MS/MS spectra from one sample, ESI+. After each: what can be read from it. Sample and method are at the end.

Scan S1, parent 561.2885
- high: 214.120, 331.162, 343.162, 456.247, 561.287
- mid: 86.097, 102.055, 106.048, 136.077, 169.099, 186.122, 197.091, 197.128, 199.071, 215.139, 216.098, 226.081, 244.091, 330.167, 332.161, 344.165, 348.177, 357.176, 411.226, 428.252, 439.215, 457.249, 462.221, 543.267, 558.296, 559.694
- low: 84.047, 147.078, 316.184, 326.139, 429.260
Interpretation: C23H41N6O10+; most likely C23H40N6O10 as [M+H]+. No structure assigned. RT = 66 s.
Fragment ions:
86.097 = C5H12N+
102.055 = C4H8NO2+
136.077 = C8H10NO+
197.128 = C10H17N2O2+
199.071 = C8H11N2O4+
215.139 = C10H19N2O3+
216.098 = C8H14N3O4+
330.167 = C14H24N3O6+
331.162 = C13H23N4O6+
343.162 = C14H23N4O6+
348.177 = C14H26N3O7+
439.215 = C15H31N6O9+
462.221 = C18H32N5O9+
561.287 = C23H41N6O10+ (precursor)

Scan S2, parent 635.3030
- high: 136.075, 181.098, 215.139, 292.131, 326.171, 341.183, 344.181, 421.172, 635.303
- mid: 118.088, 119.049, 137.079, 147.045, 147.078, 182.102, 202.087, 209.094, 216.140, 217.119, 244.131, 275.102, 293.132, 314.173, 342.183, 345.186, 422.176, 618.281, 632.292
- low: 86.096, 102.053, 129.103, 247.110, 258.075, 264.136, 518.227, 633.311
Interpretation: C29H43N6O10+; most likely C29H42N6O10 as [M+H]+. No structure assigned. Class: Carboxylic acids and derivatives. RT = 138 s.
Candidates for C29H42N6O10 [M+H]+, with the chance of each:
CC(C)C(NC(=O)C1CCCN1C(=O)C(CCC(=O)O)NC(=O)C(CCC(N)=O)NC(=O)C(N)Cc1ccc(O)cc1)C(=O)O (in silico): 0.23
something else: 0.77
Fragment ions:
86.096 = C5H12N+
119.049 = C8H7O+
129.103 = C6H13N2O+
136.075 = C8H10NO+
147.045 = C9H7O2+
181.098 = C9H13N2O2+
202.087 = C12H12NO2+
209.094 = C13H11N3+•
215.139 = C10H19N2O3+
275.102 = C14H15N2O4+
326.171 = C15H24N3O5+
341.183 = C15H25N4O5+
344.181 = C15H26N3O6+
421.172 = C19H25N4O7+
635.303 = C29H43N6O10+ (precursor)

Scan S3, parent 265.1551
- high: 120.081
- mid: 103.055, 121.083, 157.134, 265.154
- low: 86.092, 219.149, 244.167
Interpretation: [M+H]+ of C14H20N2O3: Phenylalanylvaline, CC(C)C(NC(=O)C(N)Cc1ccccc1)C(=O)O, or an isomer much like it. Class: Carboxylic acids and derivatives. RT = 93 s.
Candidates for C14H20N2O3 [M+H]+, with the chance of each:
Phenylalanylvaline, CC(C)C(NC(=O)C(N)Cc1ccccc1)C(=O)O: 0.92
something else: 0.08
Fragment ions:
103.055 = C8H7+
120.081 = C8H10N+
157.134 = C8H17N2O+
265.154 = C14H21N2O3+ (precursor)

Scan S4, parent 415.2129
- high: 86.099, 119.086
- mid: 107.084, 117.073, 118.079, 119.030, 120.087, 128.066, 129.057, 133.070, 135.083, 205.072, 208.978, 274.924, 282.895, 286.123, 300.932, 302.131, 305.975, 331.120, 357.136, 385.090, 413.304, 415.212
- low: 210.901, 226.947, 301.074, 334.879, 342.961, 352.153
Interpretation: Composition C24H31O6+; not identified further. RT = 245 s.
Fragment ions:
119.086 = C9H11+
415.212 = C24H31O6+ (precursor)

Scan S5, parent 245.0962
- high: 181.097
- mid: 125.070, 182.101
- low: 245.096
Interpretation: Composition C10H17N2O3S+; not identified further. RT = 32 s.
Fragment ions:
125.070 = C6H9N2O+
181.097 = C9H13N2O2+
245.096 = C10H17N2O3S+ (precursor)

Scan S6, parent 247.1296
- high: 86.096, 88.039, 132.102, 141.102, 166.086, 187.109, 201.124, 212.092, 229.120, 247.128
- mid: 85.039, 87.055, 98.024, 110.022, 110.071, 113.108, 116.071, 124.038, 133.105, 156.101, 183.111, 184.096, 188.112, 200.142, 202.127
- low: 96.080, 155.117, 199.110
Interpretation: Composition C10H19N2O5+; not identified further. Possibly formed in the source. RT = 36 s.
Fragment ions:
85.039 = C3H5N2O+
86.096 = C5H12N+
87.055 = C3H7N2O+
88.039 = C3H6NO2+
96.080 = C6H10N+
98.024 = C4H4NO2+
113.108 = C6H13N2+
116.071 = C5H10NO2+
132.102 = C6H14NO2+
141.102 = C7H13N2O+
156.101 = C8H14NO2+
166.086 = C9H12NO2+
184.096 = C9H14NO3+
201.124 = C9H17N2O3+
212.092 = C10H14NO4+
247.128 = C10H19N2O5+ (precursor)

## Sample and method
Species: Escherichia coli
Instrument: maXis 4G
Preparation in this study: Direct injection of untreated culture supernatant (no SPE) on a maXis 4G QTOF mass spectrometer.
Method: direct injection, maXis 4G
Setting: American Gut bloom isolates
Material: culture supernatant
Extract: untreated, no SPE
Project: AMG Bloom Attack untreated supernatant
Tags: bloom, bacteria, cultures
MassIVE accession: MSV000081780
